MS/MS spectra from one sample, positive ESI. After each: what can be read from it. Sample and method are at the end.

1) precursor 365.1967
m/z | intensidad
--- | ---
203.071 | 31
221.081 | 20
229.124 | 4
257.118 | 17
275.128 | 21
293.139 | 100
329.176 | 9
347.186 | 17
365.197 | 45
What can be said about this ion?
Ion C20H29O6+, likely [M+H]+ of C20H28O6; structure open. Estimated probability 0.91. Observed at 219 s.
Peaks:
m/z 365.197 C20H29O6+ precursor
m/z 347.186 C20H27O5+ (H2O lost)
m/z 329.176 C20H25O4+ (2 H2O lost)
m/z 293.139 C16H21O5+ (C4H8O lost)
m/z 275.128 C16H19O4+ (C4H10O2 lost)
m/z 229.124 C15H17O2+ (C5H12O4 lost)
m/z 221.081 C12H13O4+ (C8H16O2 lost)
m/z 203.071 C12H11O3+ (C8H18O3 lost)

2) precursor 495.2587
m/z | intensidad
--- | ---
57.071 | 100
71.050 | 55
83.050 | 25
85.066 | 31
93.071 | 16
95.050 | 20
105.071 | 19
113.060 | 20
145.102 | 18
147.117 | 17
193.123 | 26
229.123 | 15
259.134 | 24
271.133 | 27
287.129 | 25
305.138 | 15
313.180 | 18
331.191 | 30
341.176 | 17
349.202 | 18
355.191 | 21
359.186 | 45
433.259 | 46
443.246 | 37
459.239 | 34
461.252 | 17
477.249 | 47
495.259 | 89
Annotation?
Best ion formula, uncertain: C26H39O9+. Estimated probability 0.78. Observed at 214 s.
Peaks:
m/z 495.259 C26H39O9+ precursor
m/z 477.249 C26H37O8+ (H2O lost)
m/z 459.239 C26H35O7+ (2 H2O lost)
m/z 433.259 C25H37O6+ (CH2O3 lost)
m/z 359.186 C21H27O5+ (C5H12O4 lost)
m/z 349.202 C20H29O5+ (C6H10O4 lost)
m/z 331.191 C20H27O4+ (C6H12O5 lost)
m/z 313.180 C20H25O3+ (C6H14O6 lost)
m/z 305.138 C17H21O5+ (C9H18O4 lost)
m/z 287.129 C17H19O4+
m/z 271.133 C17H19O3+
m/z 259.134 C16H19O3+
m/z 229.123 C15H17O2+
m/z 193.123 C12H17O2+
m/z 147.117 C11H15+
m/z 145.102 C11H13+
m/z 113.060 C6H9O2+
m/z 105.071 C8H9+
m/z 95.050 C6H7O+
m/z 93.071 C7H9+
m/z 85.066 C5H9O+
m/z 83.050 C5H7O+
m/z 71.050 C4H7O+
m/z 57.071 C4H9+

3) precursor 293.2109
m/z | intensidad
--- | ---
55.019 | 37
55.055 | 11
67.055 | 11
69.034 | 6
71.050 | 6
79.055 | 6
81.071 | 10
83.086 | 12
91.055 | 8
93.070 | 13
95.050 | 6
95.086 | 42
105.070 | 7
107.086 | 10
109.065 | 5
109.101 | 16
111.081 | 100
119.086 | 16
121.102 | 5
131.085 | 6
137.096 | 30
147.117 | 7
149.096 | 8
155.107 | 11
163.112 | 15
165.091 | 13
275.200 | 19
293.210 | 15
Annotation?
Composition C18H29O3+; not identified further. Estimated probability 1.00. Observed at 224 s.
Peaks:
m/z 293.210 C18H29O3+ precursor
m/z 275.200 C18H27O2+ (H2O lost)
m/z 165.091 C10H13O2+ (C8H16O lost)
m/z 163.112 C11H15O+ (C7H14O2 lost)
m/z 155.107 C9H15O2+ (C9H14O lost)
m/z 149.096 C10H13O+ (C8H16O2 lost)
m/z 147.117 C11H15+ (C7H14O3 lost)
m/z 137.096 C9H13O+ (C9H16O2 lost)
m/z 131.085 C10H11+ (C8H18O3 lost)
m/z 121.102 C9H13+ (C9H16O3 lost)
m/z 119.086 C9H11+ (C9H18O3 lost)
m/z 111.081 C7H11O+ (C11H18O2 lost)
m/z 109.101 C8H13+ (C10H16O3 lost)
m/z 109.065 C7H9O+ (C11H20O2 lost)
m/z 107.086 C8H11+ (C10H18O3 lost)
m/z 105.070 C8H9+ (C10H20O3 lost)
m/z 95.086 C7H11+ (C11H18O3 lost)
m/z 95.050 C6H7O+ (C12H22O2 lost)
m/z 93.070 C7H9+
m/z 91.055 C7H7+
m/z 83.086 C6H11+
m/z 81.071 C6H9+
m/z 79.055 C6H7+
m/z 71.050 C4H7O+
m/z 69.034 C4H5O+
m/z 67.055 C5H7+
m/z 55.055 C4H7+
m/z 55.019 C3H3O+

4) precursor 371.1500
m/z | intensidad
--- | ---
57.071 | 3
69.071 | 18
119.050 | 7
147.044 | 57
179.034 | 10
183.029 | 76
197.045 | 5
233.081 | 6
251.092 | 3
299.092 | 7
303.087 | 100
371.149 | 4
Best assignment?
Ion C21H23O6+, likely [M+H]+ of C21H22O6; structure open. Class: Flavonoids. Estimated probability 0.98. Observed at 215 s.
Peaks:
m/z 371.149 C21H23O6+ precursor
m/z 303.087 C16H15O6+ (C5H8 lost)
m/z 299.092 C17H15O5+ (C4H8O lost)
m/z 233.081 C13H13O4+ (C8H10O2 lost)
m/z 197.045 C9H9O5+ (C12H14O lost)
m/z 183.029 C8H7O5+ (C13H16O lost)
m/z 179.034 C9H7O4+ (C12H16O2 lost)
m/z 147.044 C9H7O2+
m/z 119.050 C8H7O+
m/z 69.071 C5H9+

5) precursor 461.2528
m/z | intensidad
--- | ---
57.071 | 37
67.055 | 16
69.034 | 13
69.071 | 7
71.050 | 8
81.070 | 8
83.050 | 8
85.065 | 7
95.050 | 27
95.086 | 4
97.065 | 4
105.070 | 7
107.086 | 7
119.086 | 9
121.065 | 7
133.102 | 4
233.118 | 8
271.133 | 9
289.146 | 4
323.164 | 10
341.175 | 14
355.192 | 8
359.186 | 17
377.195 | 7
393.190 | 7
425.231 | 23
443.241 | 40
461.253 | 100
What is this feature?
Composition C26H37O7+; not identified further. Estimated probability 0.99. Observed at 224 s.
Peaks:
m/z 461.253 C26H37O7+ precursor
m/z 443.241 C26H35O6+ (H2O lost)
m/z 425.231 C26H33O5+ (2 H2O lost)
m/z 393.190 C21H29O7+ (C5H8 lost)
m/z 377.195 C21H29O6+ (C5H8O lost)
m/z 359.186 C21H27O5+ (C5H10O2 lost)
m/z 355.192 C22H27O4+ (C4H10O3 lost)
m/z 341.175 C21H25O4+ (C5H12O3 lost)
m/z 271.133 C17H19O3+ (C9H18O4 lost)
m/z 233.118 C14H17O3+
m/z 133.102 C10H13+
m/z 121.065 C8H9O+
m/z 119.086 C9H11+
m/z 107.086 C8H11+
m/z 105.070 C8H9+
m/z 97.065 C6H9O+
m/z 95.086 C7H11+
m/z 95.050 C6H7O+
m/z 85.065 C5H9O+
m/z 83.050 C5H7O+
m/z 81.070 C6H9+
m/z 71.050 C4H7O+
m/z 69.071 C5H9+
m/z 69.034 C4H5O+
m/z 67.055 C5H7+
m/z 57.071 C4H9+

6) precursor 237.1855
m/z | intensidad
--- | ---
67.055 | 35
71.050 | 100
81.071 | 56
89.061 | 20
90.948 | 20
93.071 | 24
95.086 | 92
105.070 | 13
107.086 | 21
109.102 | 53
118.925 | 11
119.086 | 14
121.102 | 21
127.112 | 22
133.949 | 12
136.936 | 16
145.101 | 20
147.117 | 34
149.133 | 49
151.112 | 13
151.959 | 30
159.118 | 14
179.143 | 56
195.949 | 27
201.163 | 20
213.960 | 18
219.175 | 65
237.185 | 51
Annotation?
Composition C15H25O2+; not identified further. Estimated probability 1.00. Observed at 220 s.
Peaks:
m/z 237.185 C15H25O2+ precursor
m/z 219.175 C15H23O+ (H2O lost)
m/z 201.163 C15H21+ (2 H2O lost)
m/z 179.143 C12H19O+ (C3H6O lost)
m/z 159.118 C12H15+ (C3H10O2 lost)
m/z 151.112 C10H15O+ (C5H10O lost)
m/z 149.133 C11H17+ (C4H8O2 lost)
m/z 147.117 C11H15+ (C4H10O2 lost)
m/z 127.112 C8H15O+ (C7H10O lost)
m/z 121.102 C9H13+ (C6H12O2 lost)
m/z 119.086 C9H11+ (C6H14O2 lost)
m/z 109.102 C8H13+ (C7H12O2 lost)
m/z 107.086 C8H11+ (C7H14O2 lost)
m/z 105.070 C8H9+ (C7H16O2 lost)
m/z 95.086 C7H11+ (C8H14O2 lost)
m/z 93.071 C7H9+ (C8H16O2 lost)
m/z 81.071 C6H9+ (C9H16O2 lost)
m/z 71.050 C4H7O+ (C11H18O lost)
m/z 67.055 C5H7+ (C10H18O2 lost)

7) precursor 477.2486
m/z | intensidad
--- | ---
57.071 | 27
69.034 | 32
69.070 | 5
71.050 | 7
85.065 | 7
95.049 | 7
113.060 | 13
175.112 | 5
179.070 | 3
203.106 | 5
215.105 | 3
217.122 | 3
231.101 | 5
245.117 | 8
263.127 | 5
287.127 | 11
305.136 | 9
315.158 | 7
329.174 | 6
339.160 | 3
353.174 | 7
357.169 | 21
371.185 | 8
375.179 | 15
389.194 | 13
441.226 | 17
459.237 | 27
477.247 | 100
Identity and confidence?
Composition C26H37O8+; not identified further. Estimated probability 0.93. Observed at 213 s.
Peaks:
m/z 477.247 C26H37O8+ precursor
m/z 459.237 C26H35O7+ (H2O lost)
m/z 441.226 C26H33O6+ (2 H2O lost)
m/z 371.185 C22H27O5+ (C4H10O3 lost)
m/z 357.169 C21H25O5+ (C5H12O3 lost)
m/z 329.174 C20H25O4+ (C6H12O4 lost)
m/z 315.158 C19H23O4+ (C7H14O4 lost)
m/z 287.127 C17H19O4+ (C9H18O4 lost)
m/z 245.117 C15H17O3+
m/z 231.101 C14H15O3+
m/z 217.122 C14H17O2+
m/z 179.070 C10H11O3+
m/z 175.112 C12H15O+
m/z 113.060 C6H9O2+
m/z 95.049 C6H7O+
m/z 85.065 C5H9O+
m/z 71.050 C4H7O+
m/z 69.070 C5H9+
m/z 69.034 C4H5O+
m/z 57.071 C4H9+

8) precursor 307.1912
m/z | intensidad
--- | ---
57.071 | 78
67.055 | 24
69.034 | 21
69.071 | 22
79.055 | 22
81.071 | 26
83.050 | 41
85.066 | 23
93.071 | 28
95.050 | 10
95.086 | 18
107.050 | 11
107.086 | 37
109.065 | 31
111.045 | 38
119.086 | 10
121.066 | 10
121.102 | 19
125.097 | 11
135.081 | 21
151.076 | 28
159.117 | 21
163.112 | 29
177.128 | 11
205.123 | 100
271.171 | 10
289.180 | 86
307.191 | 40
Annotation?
Composition C18H27O4+; not identified further. Estimated probability 0.95. Observed at 220 s.
Peaks:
m/z 307.191 C18H27O4+ precursor
m/z 289.180 C18H25O3+ (H2O lost)
m/z 271.171 C18H23O2+ (2 H2O lost)
m/z 205.123 C13H17O2+ (C5H10O2 lost)
m/z 177.128 C12H17O+ (C6H10O3 lost)
m/z 163.112 C11H15O+ (C7H12O3 lost)
m/z 159.117 C12H15+ (C6H12O4 lost)
m/z 151.076 C9H11O2+ (C9H16O2 lost)
m/z 135.081 C9H11O+ (C9H16O3 lost)
m/z 125.097 C8H13O+ (C10H14O3 lost)
m/z 121.102 C9H13+ (C9H14O4 lost)
m/z 121.066 C8H9O+ (C10H18O3 lost)
m/z 119.086 C9H11+ (C9H16O4 lost)
m/z 111.045 C6H7O2+ (C12H20O2 lost)
m/z 109.065 C7H9O+ (C11H18O3 lost)
m/z 107.086 C8H11+
m/z 107.050 C7H7O+
m/z 95.086 C7H11+
m/z 95.050 C6H7O+
m/z 93.071 C7H9+
m/z 85.066 C5H9O+
m/z 83.050 C5H7O+
m/z 81.071 C6H9+
m/z 79.055 C6H7+
m/z 69.071 C5H9+
m/z 69.034 C4H5O+
m/z 67.055 C5H7+
m/z 57.071 C4H9+

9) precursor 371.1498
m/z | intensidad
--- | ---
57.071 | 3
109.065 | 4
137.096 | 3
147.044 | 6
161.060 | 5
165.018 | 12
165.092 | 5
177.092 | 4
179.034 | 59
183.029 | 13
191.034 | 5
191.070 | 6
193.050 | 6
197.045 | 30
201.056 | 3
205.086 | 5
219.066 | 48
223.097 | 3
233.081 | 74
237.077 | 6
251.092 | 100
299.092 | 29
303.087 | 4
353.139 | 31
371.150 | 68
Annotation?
Composition C21H23O6+; not identified further. Estimated probability 1.00. Observed at 220 s.
Peaks:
m/z 371.150 C21H23O6+ precursor
m/z 353.139 C21H21O5+ (H2O lost)
m/z 299.092 C17H15O5+ (C4H8O lost)
m/z 251.092 C13H15O5+ (C8H8O lost)
m/z 237.077 C12H13O5+ (C9H10O lost)
m/z 233.081 C13H13O4+ (C8H10O2 lost)
m/z 219.066 C12H11O4+ (C9H12O2 lost)
m/z 205.086 C12H13O3+ (C9H10O3 lost)
m/z 197.045 C9H9O5+ (C12H14O lost)
m/z 193.050 C10H9O4+ (C11H14O2 lost)
m/z 191.070 C11H11O3+ (C10H12O3 lost)
m/z 191.034 C10H7O4+ (C11H16O2 lost)
m/z 183.029 C8H7O5+ (C13H16O lost)
m/z 179.034 C9H7O4+ (C12H16O2 lost)
m/z 165.092 C10H13O2+
m/z 165.018 C8H5O4+
m/z 161.060 C10H9O2+
m/z 147.044 C9H7O2+

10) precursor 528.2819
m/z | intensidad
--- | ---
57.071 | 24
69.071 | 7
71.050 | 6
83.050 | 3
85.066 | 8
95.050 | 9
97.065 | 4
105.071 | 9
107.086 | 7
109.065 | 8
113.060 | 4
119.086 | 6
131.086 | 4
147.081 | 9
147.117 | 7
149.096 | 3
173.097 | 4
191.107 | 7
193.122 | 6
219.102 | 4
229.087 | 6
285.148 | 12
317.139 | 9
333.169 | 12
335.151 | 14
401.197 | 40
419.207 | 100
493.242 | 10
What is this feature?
Ion C26H42NO10+, likely [M+NH4]+ of C26H38O10; structure open. Estimated probability 0.93. Observed at 215 s.
Peaks:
m/z 493.242 C26H37O9+ (H2O + NH3 lost)
m/z 419.207 C23H31O7+ (C3H11NO3 lost)
m/z 401.197 C23H29O6+ (C3H13NO4 lost)
m/z 335.151 C18H23O6+ (C8H19NO4 lost)
m/z 333.169 C19H25O5+ (C7H17NO5 lost)
m/z 285.148 C18H21O3+
m/z 229.087 C14H13O3+
m/z 219.102 C13H15O3+
m/z 193.122 C12H17O2+
m/z 191.107 C12H15O2+
m/z 147.117 C11H15+
m/z 147.081 C10H11O+
m/z 119.086 C9H11+
m/z 109.065 C7H9O+
m/z 107.086 C8H11+
m/z 105.071 C8H9+
m/z 95.050 C6H7O+
m/z 85.066 C5H9O+
m/z 71.050 C4H7O+
m/z 69.071 C5H9+
m/z 57.071 C4H9+

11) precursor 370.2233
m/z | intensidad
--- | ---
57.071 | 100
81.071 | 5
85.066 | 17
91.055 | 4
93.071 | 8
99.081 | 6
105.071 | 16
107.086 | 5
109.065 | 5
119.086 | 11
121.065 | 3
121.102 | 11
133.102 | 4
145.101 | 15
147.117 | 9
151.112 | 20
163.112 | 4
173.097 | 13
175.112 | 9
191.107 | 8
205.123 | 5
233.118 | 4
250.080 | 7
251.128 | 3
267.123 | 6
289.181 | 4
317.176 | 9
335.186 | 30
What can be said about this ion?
Ion C19H32NO6+, likely [M+NH4]+ of C19H28O6; structure open. Estimated probability 0.94. Observed at 215 s.
Peaks:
m/z 335.186 C19H27O5+ (H2O + NH3 lost)
m/z 317.176 C19H25O4+ (2 H2O + NH3 lost)
m/z 289.181 C18H25O3+ (CH7NO3 lost)
m/z 267.123 C14H19O5+ (C5H13NO lost)
m/z 205.123 C13H17O2+ (C6H15NO4 lost)
m/z 191.107 C12H15O2+ (C7H17NO4 lost)
m/z 175.112 C12H15O+ (C7H17NO5 lost)
m/z 173.097 C12H13O+ (C7H19NO5 lost)
m/z 151.112 C10H15O+
m/z 147.117 C11H15+
m/z 145.101 C11H13+
m/z 121.102 C9H13+
m/z 119.086 C9H11+
m/z 109.065 C7H9O+
m/z 107.086 C8H11+
m/z 105.071 C8H9+
m/z 99.081 C6H11O+
m/z 93.071 C7H9+
m/z 85.066 C5H9O+
m/z 81.071 C6H9+
m/z 57.071 C4H9+

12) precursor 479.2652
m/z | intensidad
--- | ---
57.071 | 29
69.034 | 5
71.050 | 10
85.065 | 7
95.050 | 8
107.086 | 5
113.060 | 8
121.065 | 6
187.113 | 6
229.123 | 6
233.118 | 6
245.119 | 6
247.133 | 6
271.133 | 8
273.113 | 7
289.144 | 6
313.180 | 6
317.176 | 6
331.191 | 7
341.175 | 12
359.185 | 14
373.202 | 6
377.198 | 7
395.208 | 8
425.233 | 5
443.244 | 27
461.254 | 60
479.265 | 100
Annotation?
Composition C26H39O8+; not identified further. Estimated probability 0.97. Observed at 216 s.
Peaks:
m/z 479.265 C26H39O8+ precursor
m/z 461.254 C26H37O7+ (H2O lost)
m/z 443.244 C26H35O6+ (2 H2O lost)
m/z 425.233 C26H33O5+ (3 H2O lost)
m/z 395.208 C21H31O7+ (C5H8O lost)
m/z 377.198 C21H29O6+ (C5H10O2 lost)
m/z 373.202 C22H29O5+ (C4H10O3 lost)
m/z 359.185 C21H27O5+ (C5H12O3 lost)
m/z 331.191 C20H27O4+ (C6H12O4 lost)
m/z 317.176 C19H25O4+ (C7H14O4 lost)
m/z 313.180 C20H25O3+ (C6H14O5 lost)
m/z 289.144 C17H21O4+ (C9H18O4 lost)
m/z 273.113 C16H17O4+
m/z 271.133 C17H19O3+
m/z 247.133 C15H19O3+
m/z 245.119 C15H17O3+
m/z 233.118 C14H17O3+
m/z 229.123 C15H17O2+
m/z 187.113 C13H15O+
m/z 121.065 C8H9O+
m/z 113.060 C6H9O2+
m/z 107.086 C8H11+
m/z 95.050 C6H7O+
m/z 85.065 C5H9O+
m/z 71.050 C4H7O+
m/z 69.034 C4H5O+
m/z 57.071 C4H9+

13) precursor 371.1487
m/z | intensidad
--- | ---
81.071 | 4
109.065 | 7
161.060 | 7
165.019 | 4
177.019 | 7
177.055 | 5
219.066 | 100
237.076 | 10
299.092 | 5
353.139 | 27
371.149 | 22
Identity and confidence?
Composition C21H23O6+; not identified further. Estimated probability 1.00. Observed at 225 s.
Peaks:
m/z 371.149 C21H23O6+ precursor
m/z 353.139 C21H21O5+ (H2O lost)
m/z 299.092 C17H15O5+ (C4H8O lost)
m/z 237.076 C12H13O5+ (C9H10O lost)
m/z 219.066 C12H11O4+ (C9H12O2 lost)
m/z 177.055 C10H9O3+ (C11H14O3 lost)
m/z 177.019 C9H5O4+ (C12H18O2 lost)
m/z 161.060 C10H9O2+
m/z 109.065 C7H9O+

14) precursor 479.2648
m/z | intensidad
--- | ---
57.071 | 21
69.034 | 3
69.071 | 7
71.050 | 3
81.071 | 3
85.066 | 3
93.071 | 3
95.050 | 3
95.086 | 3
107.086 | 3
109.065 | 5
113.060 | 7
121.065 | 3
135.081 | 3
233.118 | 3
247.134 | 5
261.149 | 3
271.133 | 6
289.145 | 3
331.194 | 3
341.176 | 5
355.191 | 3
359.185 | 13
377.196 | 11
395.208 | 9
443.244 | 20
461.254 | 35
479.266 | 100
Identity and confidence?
Composition C26H39O8+; not identified further. Estimated probability 0.97. Observed at 218 s.
Peaks:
m/z 479.266 C26H39O8+ precursor
m/z 461.254 C26H37O7+ (H2O lost)
m/z 443.244 C26H35O6+ (2 H2O lost)
m/z 395.208 C21H31O7+ (C5H8O lost)
m/z 377.196 C21H29O6+ (C5H10O2 lost)
m/z 359.185 C21H27O5+ (C5H12O3 lost)
m/z 289.145 C17H21O4+ (C9H18O4 lost)
m/z 271.133 C17H19O3+
m/z 261.149 C16H21O3+
m/z 247.134 C15H19O3+
m/z 233.118 C14H17O3+
m/z 135.081 C9H11O+
m/z 121.065 C8H9O+
m/z 113.060 C6H9O2+
m/z 109.065 C7H9O+
m/z 107.086 C8H11+
m/z 95.086 C7H11+
m/z 95.050 C6H7O+
m/z 93.071 C7H9+
m/z 85.066 C5H9O+
m/z 81.071 C6H9+
m/z 71.050 C4H7O+
m/z 69.071 C5H9+
m/z 69.034 C4H5O+
m/z 57.071 C4H9+

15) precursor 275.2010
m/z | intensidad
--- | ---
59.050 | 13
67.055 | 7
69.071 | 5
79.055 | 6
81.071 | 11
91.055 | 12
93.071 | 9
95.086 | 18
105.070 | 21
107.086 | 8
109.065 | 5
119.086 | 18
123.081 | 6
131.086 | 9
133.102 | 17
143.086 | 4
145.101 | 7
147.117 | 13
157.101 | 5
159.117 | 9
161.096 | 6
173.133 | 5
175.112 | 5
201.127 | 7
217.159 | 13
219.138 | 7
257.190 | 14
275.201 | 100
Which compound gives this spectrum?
Composition C18H27O2+; not identified further. Class: Fatty Acyls. Estimated probability 1.00. Observed at 225 s.
Peaks:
m/z 275.201 C18H27O2+ precursor
m/z 257.190 C18H25O+ (H2O lost)
m/z 219.138 C14H19O2+ (C4H8 lost)
m/z 217.159 C15H21O+ (C3H6O lost)
m/z 201.127 C14H17O+ (C4H10O lost)
m/z 175.112 C12H15O+ (C6H12O lost)
m/z 173.133 C13H17+ (C5H10O2 lost)
m/z 161.096 C11H13O+ (C7H14O lost)
m/z 159.117 C12H15+ (C6H12O2 lost)
m/z 157.101 C12H13+ (C6H14O2 lost)
m/z 147.117 C11H15+ (C7H12O2 lost)
m/z 145.101 C11H13+ (C7H14O2 lost)
m/z 143.086 C11H11+ (C7H16O2 lost)
m/z 133.102 C10H13+ (C8H14O2 lost)
m/z 131.086 C10H11+ (C8H16O2 lost)
m/z 123.081 C8H11O+ (C10H16O lost)
m/z 119.086 C9H11+ (C9H16O2 lost)
m/z 109.065 C7H9O+ (C11H18O lost)
m/z 107.086 C8H11+ (C10H16O2 lost)
m/z 105.070 C8H9+ (C10H18O2 lost)
m/z 95.086 C7H11+ (C11H16O2 lost)
m/z 93.071 C7H9+ (C11H18O2 lost)
m/z 91.055 C7H7+ (C11H20O2 lost)
m/z 81.071 C6H9+ (C12H18O2 lost)
m/z 79.055 C6H7+ (C12H20O2 lost)
m/z 69.071 C5H9+
m/z 67.055 C5H7+
m/z 59.050 C3H7O+

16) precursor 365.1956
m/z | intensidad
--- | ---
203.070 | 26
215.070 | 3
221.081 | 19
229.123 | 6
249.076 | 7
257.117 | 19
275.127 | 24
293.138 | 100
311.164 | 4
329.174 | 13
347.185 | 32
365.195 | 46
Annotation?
Ion C20H29O6+, likely [M+H]+ of C20H28O6; structure open. Estimated probability 0.90. Observed at 224 s.
Peaks:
m/z 365.195 C20H29O6+ precursor
m/z 347.185 C20H27O5+ (H2O lost)
m/z 329.174 C20H25O4+ (2 H2O lost)
m/z 293.138 C16H21O5+ (C4H8O lost)
m/z 275.127 C16H19O4+ (C4H10O2 lost)
m/z 249.076 C13H13O5+ (C7H16O lost)
m/z 229.123 C15H17O2+ (C5H12O4 lost)
m/z 221.081 C12H13O4+ (C8H16O2 lost)
m/z 203.070 C12H11O3+ (C8H18O3 lost)

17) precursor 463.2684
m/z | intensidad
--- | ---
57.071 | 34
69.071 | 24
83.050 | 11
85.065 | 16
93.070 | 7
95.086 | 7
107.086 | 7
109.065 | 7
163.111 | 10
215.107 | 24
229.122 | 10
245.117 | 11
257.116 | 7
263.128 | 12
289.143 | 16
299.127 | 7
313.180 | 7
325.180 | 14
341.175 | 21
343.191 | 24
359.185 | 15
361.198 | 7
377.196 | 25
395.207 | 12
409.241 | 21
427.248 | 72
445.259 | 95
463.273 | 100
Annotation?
Composition C26H39O7+; not identified further. Estimated probability 0.99. Observed at 224 s.
Peaks:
m/z 463.273 C26H39O7+ precursor
m/z 445.259 C26H37O6+ (H2O lost)
m/z 427.248 C26H35O5+ (2 H2O lost)
m/z 409.241 C26H33O4+ (3 H2O lost)
m/z 395.207 C21H31O7+ (C5H8 lost)
m/z 377.196 C21H29O6+ (C5H10O lost)
m/z 359.185 C21H27O5+ (C5H12O2 lost)
m/z 343.191 C21H27O4+ (C5H12O3 lost)
m/z 313.180 C20H25O3+ (C6H14O4 lost)
m/z 289.143 C17H21O4+ (C9H18O3 lost)
m/z 263.128 C15H19O4+
m/z 245.117 C15H17O3+
m/z 229.122 C15H17O2+
m/z 215.107 C14H15O2+
m/z 109.065 C7H9O+
m/z 107.086 C8H11+
m/z 95.086 C7H11+
m/z 93.070 C7H9+
m/z 85.065 C5H9O+
m/z 83.050 C5H7O+
m/z 69.071 C5H9+
m/z 57.071 C4H9+

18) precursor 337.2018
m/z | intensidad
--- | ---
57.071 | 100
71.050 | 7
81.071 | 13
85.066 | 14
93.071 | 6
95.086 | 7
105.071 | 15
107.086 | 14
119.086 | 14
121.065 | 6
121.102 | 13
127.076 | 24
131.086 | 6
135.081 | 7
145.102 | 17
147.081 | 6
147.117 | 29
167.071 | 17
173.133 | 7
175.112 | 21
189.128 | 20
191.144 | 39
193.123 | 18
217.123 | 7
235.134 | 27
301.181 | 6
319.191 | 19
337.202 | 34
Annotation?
Composition C19H29O5+; not identified further. Estimated probability 0.99. Observed at 219 s.
Peaks:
m/z 337.202 C19H29O5+ precursor
m/z 319.191 C19H27O4+ (H2O lost)
m/z 301.181 C19H25O3+ (2 H2O lost)
m/z 235.134 C14H19O3+ (C5H10O2 lost)
m/z 217.123 C14H17O2+ (C5H12O3 lost)
m/z 193.123 C12H17O2+ (C7H12O3 lost)
m/z 191.144 C13H19O+ (C6H10O4 lost)
m/z 189.128 C13H17O+ (C6H12O4 lost)
m/z 175.112 C12H15O+ (C7H14O4 lost)
m/z 173.133 C13H17+ (C6H12O5 lost)
m/z 167.071 C9H11O3+ (C10H18O2 lost)
m/z 147.117 C11H15+ (C8H14O5 lost)
m/z 147.081 C10H11O+ (C9H18O4 lost)
m/z 145.102 C11H13+ (C8H16O5 lost)
m/z 135.081 C9H11O+
m/z 131.086 C10H11+
m/z 127.076 C7H11O2+
m/z 121.102 C9H13+
m/z 121.065 C8H9O+
m/z 119.086 C9H11+
m/z 107.086 C8H11+
m/z 105.071 C8H9+
m/z 95.086 C7H11+
m/z 93.071 C7H9+
m/z 85.066 C5H9O+
m/z 81.071 C6H9+
m/z 71.050 C4H7O+
m/z 57.071 C4H9+

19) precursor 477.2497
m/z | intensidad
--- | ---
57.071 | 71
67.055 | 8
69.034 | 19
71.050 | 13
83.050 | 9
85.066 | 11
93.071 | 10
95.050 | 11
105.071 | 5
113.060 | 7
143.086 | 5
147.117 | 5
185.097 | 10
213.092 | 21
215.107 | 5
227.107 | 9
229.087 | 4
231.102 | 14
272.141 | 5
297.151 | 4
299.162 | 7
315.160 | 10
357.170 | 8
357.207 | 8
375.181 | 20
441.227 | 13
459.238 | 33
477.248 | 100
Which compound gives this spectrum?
Composition C26H37O8+; not identified further. Estimated probability 0.93. Observed at 218 s.
Peaks:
m/z 477.248 C26H37O8+ precursor
m/z 459.238 C26H35O7+ (H2O lost)
m/z 441.227 C26H33O6+ (2 H2O lost)
m/z 375.181 C21H27O6+ (C5H10O2 lost)
m/z 357.207 C22H29O4+ (C4H8O4 lost)
m/z 357.170 C21H25O5+ (C5H12O3 lost)
m/z 315.160 C19H23O4+ (C7H14O4 lost)
m/z 297.151 C19H21O3+ (C7H16O5 lost)
m/z 231.102 C14H15O3+
m/z 229.087 C14H13O3+
m/z 227.107 C15H15O2+
m/z 215.107 C14H15O2+
m/z 213.092 C14H13O2+
m/z 185.097 C13H13O+
m/z 147.117 C11H15+
m/z 143.086 C11H11+
m/z 113.060 C6H9O2+
m/z 105.071 C8H9+
m/z 95.050 C6H7O+
m/z 93.071 C7H9+
m/z 85.066 C5H9O+
m/z 83.050 C5H7O+
m/z 71.050 C4H7O+
m/z 69.034 C4H5O+
m/z 67.055 C5H7+
m/z 57.071 C4H9+

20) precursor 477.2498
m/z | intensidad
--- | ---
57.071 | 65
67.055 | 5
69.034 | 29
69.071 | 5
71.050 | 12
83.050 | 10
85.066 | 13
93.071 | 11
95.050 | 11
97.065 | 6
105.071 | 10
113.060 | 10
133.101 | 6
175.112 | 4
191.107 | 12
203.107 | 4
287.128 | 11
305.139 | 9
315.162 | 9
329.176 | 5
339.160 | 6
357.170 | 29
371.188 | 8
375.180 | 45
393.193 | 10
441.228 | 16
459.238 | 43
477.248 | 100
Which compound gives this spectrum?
Composition C26H37O8+; not identified further. Estimated probability 0.93. Observed at 216 s.
Peaks:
m/z 477.248 C26H37O8+ precursor
m/z 459.238 C26H35O7+ (H2O lost)
m/z 441.228 C26H33O6+ (2 H2O lost)
m/z 393.193 C21H29O7+ (C5H8O lost)
m/z 375.180 C21H27O6+ (C5H10O2 lost)
m/z 371.188 C22H27O5+ (C4H10O3 lost)
m/z 357.170 C21H25O5+ (C5H12O3 lost)
m/z 329.176 C20H25O4+ (C6H12O4 lost)
m/z 315.162 C19H23O4+ (C7H14O4 lost)
m/z 305.139 C17H21O5+ (C9H16O3 lost)
m/z 287.128 C17H19O4+ (C9H18O4 lost)
m/z 203.107 C13H15O2+
m/z 191.107 C12H15O2+
m/z 175.112 C12H15O+
m/z 133.101 C10H13+
m/z 113.060 C6H9O2+
m/z 105.071 C8H9+
m/z 97.065 C6H9O+
m/z 95.050 C6H7O+
m/z 93.071 C7H9+
m/z 85.066 C5H9O+
m/z 83.050 C5H7O+
m/z 71.050 C4H7O+
m/z 69.071 C5H9+
m/z 69.034 C4H5O+
m/z 67.055 C5H7+
m/z 57.071 C4H9+

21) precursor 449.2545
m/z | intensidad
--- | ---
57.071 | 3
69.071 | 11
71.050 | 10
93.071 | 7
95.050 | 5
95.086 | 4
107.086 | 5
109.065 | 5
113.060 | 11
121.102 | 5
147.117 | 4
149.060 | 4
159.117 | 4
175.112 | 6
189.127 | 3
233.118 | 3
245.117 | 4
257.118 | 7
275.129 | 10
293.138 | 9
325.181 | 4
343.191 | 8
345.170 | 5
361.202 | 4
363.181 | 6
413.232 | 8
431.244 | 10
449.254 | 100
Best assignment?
Best ion formula, uncertain: C25H37O7+. Estimated probability 0.81. Observed at 221 s.
Peaks:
m/z 449.254 C25H37O7+ precursor
m/z 431.244 C25H35O6+ (H2O lost)
m/z 413.232 C25H33O5+ (2 H2O lost)
m/z 363.181 C20H27O6+ (C5H10O lost)
m/z 361.202 C21H29O5+ (C4H8O2 lost)
m/z 345.170 C20H25O5+ (C5H12O2 lost)
m/z 343.191 C21H27O4+ (C4H10O3 lost)
m/z 293.138 C16H21O5+ (C9H16O2 lost)
m/z 275.129 C16H19O4+ (C9H18O3 lost)
m/z 257.118 C16H17O3+ (C9H20O4 lost)
m/z 245.117 C15H17O3+
m/z 233.118 C14H17O3+
m/z 189.127 C13H17O+
m/z 175.112 C12H15O+
m/z 159.117 C12H15+
m/z 149.060 C9H9O2+
m/z 147.117 C11H15+
m/z 121.102 C9H13+
m/z 113.060 C6H9O2+
m/z 109.065 C7H9O+
m/z 107.086 C8H11+
m/z 95.086 C7H11+
m/z 95.050 C6H7O+
m/z 93.071 C7H9+
m/z 71.050 C4H7O+
m/z 69.071 C5H9+
m/z 57.071 C4H9+

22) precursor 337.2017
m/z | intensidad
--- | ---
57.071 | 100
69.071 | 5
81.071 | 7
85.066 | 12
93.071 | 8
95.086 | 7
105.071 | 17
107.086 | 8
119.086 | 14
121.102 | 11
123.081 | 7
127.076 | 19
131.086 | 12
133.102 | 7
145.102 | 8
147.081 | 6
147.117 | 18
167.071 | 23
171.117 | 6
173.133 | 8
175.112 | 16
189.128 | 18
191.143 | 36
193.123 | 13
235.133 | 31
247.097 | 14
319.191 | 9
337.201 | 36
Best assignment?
Composition C19H29O5+; not identified further. Estimated probability 0.99. Observed at 216 s.
Peaks:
m/z 337.201 C19H29O5+ precursor
m/z 319.191 C19H27O4+ (H2O lost)
m/z 235.133 C14H19O3+ (C5H10O2 lost)
m/z 193.123 C12H17O2+ (C7H12O3 lost)
m/z 191.143 C13H19O+ (C6H10O4 lost)
m/z 189.128 C13H17O+ (C6H12O4 lost)
m/z 175.112 C12H15O+ (C7H14O4 lost)
m/z 173.133 C13H17+ (C6H12O5 lost)
m/z 171.117 C13H15+ (C6H14O5 lost)
m/z 167.071 C9H11O3+ (C10H18O2 lost)
m/z 147.117 C11H15+ (C8H14O5 lost)
m/z 147.081 C10H11O+ (C9H18O4 lost)
m/z 145.102 C11H13+ (C8H16O5 lost)
m/z 133.102 C10H13+
m/z 131.086 C10H11+
m/z 127.076 C7H11O2+
m/z 123.081 C8H11O+
m/z 121.102 C9H13+
m/z 119.086 C9H11+
m/z 107.086 C8H11+
m/z 105.071 C8H9+
m/z 95.086 C7H11+
m/z 93.071 C7H9+
m/z 85.066 C5H9O+
m/z 81.071 C6H9+
m/z 69.071 C5H9+
m/z 57.071 C4H9+

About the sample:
Organism: Mallotus paniculatus
Mass spectrometer: Q Exactive
Study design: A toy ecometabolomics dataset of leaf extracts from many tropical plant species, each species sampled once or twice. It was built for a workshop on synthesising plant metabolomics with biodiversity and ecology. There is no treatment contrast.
Material: leaves
Method: Q Exactive, reverse phase C18, ESI positive
Extract: ethyl acetate (100%)
Dataset: sdiv ecometabolomics toydataset
Tags: ecometabolomics
